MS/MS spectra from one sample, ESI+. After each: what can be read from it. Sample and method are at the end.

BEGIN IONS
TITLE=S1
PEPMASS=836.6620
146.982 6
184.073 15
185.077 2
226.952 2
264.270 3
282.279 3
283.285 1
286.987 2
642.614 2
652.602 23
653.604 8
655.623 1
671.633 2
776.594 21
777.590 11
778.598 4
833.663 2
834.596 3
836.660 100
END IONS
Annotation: Not annotated. It comes off at 9.5 min.

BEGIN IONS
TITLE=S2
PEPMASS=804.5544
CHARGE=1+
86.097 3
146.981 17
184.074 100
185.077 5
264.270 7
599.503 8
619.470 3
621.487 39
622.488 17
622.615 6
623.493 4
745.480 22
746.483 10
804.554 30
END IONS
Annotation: [M+H]+ of PC 38:7, C46H78NO8P. Estimated probability 0.92. It comes off at 9.6 min.
Peak formulas, by exact mass: 184.074 C5H15NO4P+; 599.503 C39H67O4+; 621.487 C41H65O4+; 745.480 C43H70O8P+ loss of C3H9N; 804.554 C46H79NO8P+ precursor

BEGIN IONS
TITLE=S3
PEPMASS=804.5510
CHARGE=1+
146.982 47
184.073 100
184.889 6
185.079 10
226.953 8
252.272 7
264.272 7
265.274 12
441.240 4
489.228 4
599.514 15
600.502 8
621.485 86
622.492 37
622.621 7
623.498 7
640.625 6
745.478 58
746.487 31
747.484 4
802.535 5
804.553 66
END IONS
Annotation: The ion is C44H80NNaO8P+. Estimated probability 0.98. It comes off at 9.9 min.
Peak formulas, by exact mass: 146.982 C2H5NaO4P+; 622.492 C35H70NNaO4P+; 745.478 C41H71NaO8P+ loss of C3H9N; 746.487 C41H72NaO8P+•; 804.553 C44H80NNaO8P+ precursor

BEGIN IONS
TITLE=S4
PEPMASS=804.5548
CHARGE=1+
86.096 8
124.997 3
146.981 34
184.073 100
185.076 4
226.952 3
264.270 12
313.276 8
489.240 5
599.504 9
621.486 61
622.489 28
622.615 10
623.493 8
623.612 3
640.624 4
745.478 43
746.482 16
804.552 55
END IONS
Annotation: The ion is C44H80NNaO8P+. Likely class: Glycerophospholipids. Estimated probability 0.98. It comes off at 9.8 min.
Peak formulas, by exact mass: 86.096 C5H12N+; 146.981 C2H5NaO4P+; 599.504 C39H67O4+; 745.478 C41H71NaO8P+ loss of C3H9N

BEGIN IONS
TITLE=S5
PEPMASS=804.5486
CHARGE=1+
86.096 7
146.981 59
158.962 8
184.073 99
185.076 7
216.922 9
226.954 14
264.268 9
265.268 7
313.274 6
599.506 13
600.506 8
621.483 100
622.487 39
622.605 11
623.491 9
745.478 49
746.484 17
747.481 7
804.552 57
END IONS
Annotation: The ion is C44H80NNaO8P+. Likely class: Glycerophospholipids. Estimated probability 0.98. It comes off at 10.0 min.
Peak formulas, by exact mass: 86.096 C5H12N+; 146.981 C2H5NaO4P+; 264.268 C18H34N+; 313.274 C19H37O3+; 599.506 C42H65NO+•; 600.506 C33H72NNaO4P+; 745.478 C41H71NaO8P+ loss of C3H9N; 804.552 C44H80NNaO8P+ precursor

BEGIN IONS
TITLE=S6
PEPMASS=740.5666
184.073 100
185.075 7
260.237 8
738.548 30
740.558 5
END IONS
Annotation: No annotation. It comes off at 9.7 min.

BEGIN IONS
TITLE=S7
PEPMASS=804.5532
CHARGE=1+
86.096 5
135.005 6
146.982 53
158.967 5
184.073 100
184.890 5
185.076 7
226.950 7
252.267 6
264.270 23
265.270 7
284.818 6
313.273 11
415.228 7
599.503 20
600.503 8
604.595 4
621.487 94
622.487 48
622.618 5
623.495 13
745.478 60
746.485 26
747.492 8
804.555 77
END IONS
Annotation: The ion is C44H80NNaO8P+. Estimated probability 0.98. It comes off at 10.0 min.
Peak formulas, by exact mass: 86.096 C5H12N+; 135.005 C5H4NaO3+; 146.982 C2H5NaO4P+; 313.273 C19H37O3+; 415.228 C28H31O3+; 745.478 C41H71NaO8P+ loss of C3H9N; 746.485 C41H72NaO8P+•; 747.492 C41H73NaO8P+ loss of C3H7N; 804.555 C44H80NNaO8P+ precursor

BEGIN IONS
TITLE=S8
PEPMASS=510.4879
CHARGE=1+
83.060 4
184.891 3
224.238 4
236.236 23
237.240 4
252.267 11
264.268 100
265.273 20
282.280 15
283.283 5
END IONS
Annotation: Level 3: Cer 18:1;O2/14:0 | C32H63NO3 | [M+H]+. It comes off at 10.4 min.
Peak formulas, by exact mass: 224.238 C15H30N+; 236.236 C16H30N+; 252.267 C17H34N+; 264.268 C18H34N+; 282.280 C18H36NO+

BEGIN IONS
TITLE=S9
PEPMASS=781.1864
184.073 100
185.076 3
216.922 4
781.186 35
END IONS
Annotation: Unknown. It comes off at 10.3 min.

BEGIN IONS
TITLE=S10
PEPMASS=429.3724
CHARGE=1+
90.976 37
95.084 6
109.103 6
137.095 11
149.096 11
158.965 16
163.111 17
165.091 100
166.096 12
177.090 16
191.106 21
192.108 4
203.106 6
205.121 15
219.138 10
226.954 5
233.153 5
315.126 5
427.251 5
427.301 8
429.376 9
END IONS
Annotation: The ion is C29H49O2+. Estimated probability 0.98. It comes off at 10.4 min.
Peak formulas, by exact mass: 137.095 C9H13O+; 149.096 C10H13O+; 163.111 C11H15O+; 165.091 C10H13O2+; 177.090 C11H13O2+; 191.106 C12H15O2+; 203.106 C13H15O2+; 205.121 C13H17O2+; 219.138 C14H19O2+; 233.153 C15H21O2+; 429.376 C29H49O2+ precursor

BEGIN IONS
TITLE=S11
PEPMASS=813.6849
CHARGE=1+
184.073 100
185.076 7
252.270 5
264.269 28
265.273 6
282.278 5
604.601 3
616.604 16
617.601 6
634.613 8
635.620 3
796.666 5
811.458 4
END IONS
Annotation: Fragments are those of a sphingomyelin. Mass fits SM 42:2;O2, C47H93N2O6P, as [M+H]+. It comes off at 10.0 min.
Peak formulas, by exact mass: 184.073 C5H15NO4P+; 264.269 C18H34N+; 282.278 C18H36NO+; 616.604 C41H78NO2+; 634.613 C41H80NO3+

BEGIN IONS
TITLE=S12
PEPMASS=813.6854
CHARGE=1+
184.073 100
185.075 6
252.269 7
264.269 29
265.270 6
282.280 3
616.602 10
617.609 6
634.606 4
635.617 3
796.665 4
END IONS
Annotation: Level 3: SM 42:2;O2 | C47H93N2O6P | [M+H]+. It comes off at 9.9 min.
Peak formulas, by exact mass: 184.073 C5H15NO4P+; 252.269 C17H34N+; 264.269 C18H34N+; 616.602 C41H78NO2+

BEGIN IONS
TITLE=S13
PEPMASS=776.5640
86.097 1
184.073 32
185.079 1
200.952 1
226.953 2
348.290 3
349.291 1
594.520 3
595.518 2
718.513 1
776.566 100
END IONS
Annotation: Unassigned. It comes off at 9.9 min.

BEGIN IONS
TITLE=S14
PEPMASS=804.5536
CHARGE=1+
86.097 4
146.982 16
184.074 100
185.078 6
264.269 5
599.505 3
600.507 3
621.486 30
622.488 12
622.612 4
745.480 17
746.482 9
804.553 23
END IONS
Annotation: [M+H]+ of PC 38:7, C46H78NO8P. Estimated probability 0.92. It comes off at 9.6 min.
Peak formulas, by exact mass: 184.074 C5H15NO4P+; 264.269 C18H34N+; 745.480 C43H70O8P+ loss of C3H9N; 804.553 C46H79NO8P+ precursor

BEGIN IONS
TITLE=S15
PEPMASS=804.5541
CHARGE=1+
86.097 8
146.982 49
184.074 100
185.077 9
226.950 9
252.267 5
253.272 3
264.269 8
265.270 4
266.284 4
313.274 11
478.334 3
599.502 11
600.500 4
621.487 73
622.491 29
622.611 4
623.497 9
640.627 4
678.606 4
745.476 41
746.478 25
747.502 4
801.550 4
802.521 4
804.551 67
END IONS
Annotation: The ion is C44H80NNaO8P+. Likely class: Glycerophospholipids. Estimated probability 0.98. It comes off at 9.8 min.
Peak formulas, by exact mass: 86.097 C5H12N+; 146.982 C2H5NaO4P+; 252.267 C17H34N+; 264.269 C18H34N+; 313.274 C19H37O3+; 745.476 C41H71NaO8P+ loss of C3H9N; 804.551 C44H80NNaO8P+ precursor

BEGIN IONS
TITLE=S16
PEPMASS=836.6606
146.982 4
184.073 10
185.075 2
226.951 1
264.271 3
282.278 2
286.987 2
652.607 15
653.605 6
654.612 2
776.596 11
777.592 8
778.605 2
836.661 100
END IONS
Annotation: Unknown. It comes off at 9.5 min.

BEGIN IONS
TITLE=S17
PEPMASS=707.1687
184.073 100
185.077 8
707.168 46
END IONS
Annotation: Unassigned. It comes off at 9.8 min.

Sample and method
Source: Kyphosus
Mass spectrometer: maXis
Preparation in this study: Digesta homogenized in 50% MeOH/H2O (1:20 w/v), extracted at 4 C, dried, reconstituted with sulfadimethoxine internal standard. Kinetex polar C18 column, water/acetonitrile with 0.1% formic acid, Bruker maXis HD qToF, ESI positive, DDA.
Gut section: midgut 1
Method: polar C18, ESI positive, DDA, maXis HD
Extract: 50% MeOH/H2O
Material: gut digesta
Project: Fishgut Samples from Kona June 2019
Tags: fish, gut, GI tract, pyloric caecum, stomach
